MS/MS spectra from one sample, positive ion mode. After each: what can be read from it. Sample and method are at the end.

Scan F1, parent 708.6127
83.085|5% "C6H11+"
85.028|88% "C4H5O2+"
97.101|6% "C7H13+"
144.102|11%
236.149|7% "C10H22NO5+"
708.612|100% "C43H82NO6+ (precursor)"
Identity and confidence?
Level 4: C43H82NO6+. Eluted at 23.5 min.

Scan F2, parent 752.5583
79.054|20% "C6H7+"
81.070|20% "C6H9+"
91.054|24% "C7H7+"
93.069|23% "C7H9+"
95.085|30% "C7H11+"
104.107|30% "C5H14NO+"
105.070|20% "C8H9+"
119.085|25% "C9H11+"
121.101|22% "C9H13+"
294.316|24% "C20H40N+"
361.273|100% "C23H37O3+"
362.277|23%
392.292|58% "C20H43NO4P+"
752.556|82% "C43H79NO7P+ (precursor)"
What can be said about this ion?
[M+H]+ of PE O-38:5, C43H78NO7P. (p = 0.92). Eluted at 23.6 min.

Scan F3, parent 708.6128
83.086|7% "C6H11+"
85.028|80% "C4H5O2+"
86.032|5%
95.085|6% "C7H11+"
97.101|5% "C7H13+"
144.102|15%
236.150|34% "C10H22NO5+"
428.335|7% "C24H46NO5+"
446.348|33% "C24H48NO6+"
500.393|13% "C28H54NO6+"
708.612|100% "C43H82NO6+ (precursor)"
Which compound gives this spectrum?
Level 4: C43H82NO6+. Eluted at 23.6 min.

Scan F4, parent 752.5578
81.069|17% "C6H9+"
91.054|15% "C7H7+"
93.070|18% "C7H9+"
95.085|19% "C7H11+"
104.107|27% "C5H14NO+"
119.085|16% "C9H11+"
121.101|14% "C9H13+"
203.180|14% "C15H23+"
294.316|21% "C20H40N+"
361.273|100% "C23H37O3+"
362.277|24%
392.292|57% "C20H43NO4P+"
611.537|20% "C41H71O3+"
752.555|94% "C43H79NO7P+ (precursor)"
What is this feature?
[M+H]+ of PE O-38:5, C43H78NO7P. (p = 0.92). Eluted at 23.6 min.

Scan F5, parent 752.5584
81.070|16% "C6H9+"
91.054|16% "C7H7+"
93.070|17% "C7H9+"
95.085|20% "C7H11+"
104.107|29% "C5H14NO+"
119.085|17% "C9H11+"
121.101|14% "C9H13+"
203.179|15% "C15H23+"
294.315|20% "C20H40N+"
361.273|100% "C23H37O3+"
362.277|23%
392.292|58% "C20H43NO4P+"
611.537|21% "C41H71O3+"
752.556|89% "C43H79NO7P+ (precursor)"
What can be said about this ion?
[M+H]+ of PE O-38:5, C43H78NO7P. (p = 0.92). Eluted at 23.6 min.

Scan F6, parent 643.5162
81.070|8% "C6H9+"
95.085|10% "C7H11+"
97.101|8% "C7H13+"
109.101|9% "C8H13+"
262.253|75% "C18H32N+"
263.256|13%
280.263|30% "C18H34NO+"
500.482|31% "C34H62NO+"
501.486|9%
518.491|100% "C34H64NO2+"
519.495|30%
520.504|9%
625.505|20% "C36H70N2O4P+"
643.515|24% "C36H72N2O5P+ (precursor)"
Annotation?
Likely formula C36H71N2O5P ([M+H]+, ion C36H72N2O5P+). (p = 0.71). Eluted at 23.6 min.
Structure candidates for C36H71N2O5P [M+H]+, most likely first: CCCCCCCCCC=CCCC=CC(O)C(COP(=O)(O)CCN)NC(=O)CCCCCCCCCCCCCCC, p=0.34 | other, p=0.66

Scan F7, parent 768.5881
86.096|7% "C5H12N+"
104.107|2%
124.999|6% "C2H6O4P+"
184.073|100%
185.076|10%
768.588|30% "C44H83NO7P+ (precursor)"
Annotation?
Level 3: PC O-36:4 | C44H82NO7P | [M+H]+. Only the total of carbons and double bonds is known. Eluted at 23.6 min.

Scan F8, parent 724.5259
91.054|15% "C7H7+"
93.070|18% "C7H9+"
95.086|18% "C7H11+"
105.070|13% "C8H9+"
119.085|14% "C9H11+"
121.101|16% "C9H13+"
133.101|12% "C10H13+"
266.285|20% "C18H36N+"
279.267|14% "C19H35O+"
361.273|100% "C23H37O3+"
362.276|25%
364.261|52% "C18H39NO4P+"
583.507|29% "C39H67O3+"
724.524|73% "C41H75NO7P+ (precursor)"
Annotation?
Likely formula C41H74NO7P ([M+H]+, ion C41H75NO7P+). (p = 1.00). Eluted at 23.6 min.

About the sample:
Species: Orbicella faveolata
Instrument: impact II
Preparation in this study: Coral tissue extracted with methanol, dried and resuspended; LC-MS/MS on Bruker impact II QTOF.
Health: healthy (SCTLD absent)
Material: coral tissue extract
Treatment: epoxy
Setting: ECA
Time: Winter
Study: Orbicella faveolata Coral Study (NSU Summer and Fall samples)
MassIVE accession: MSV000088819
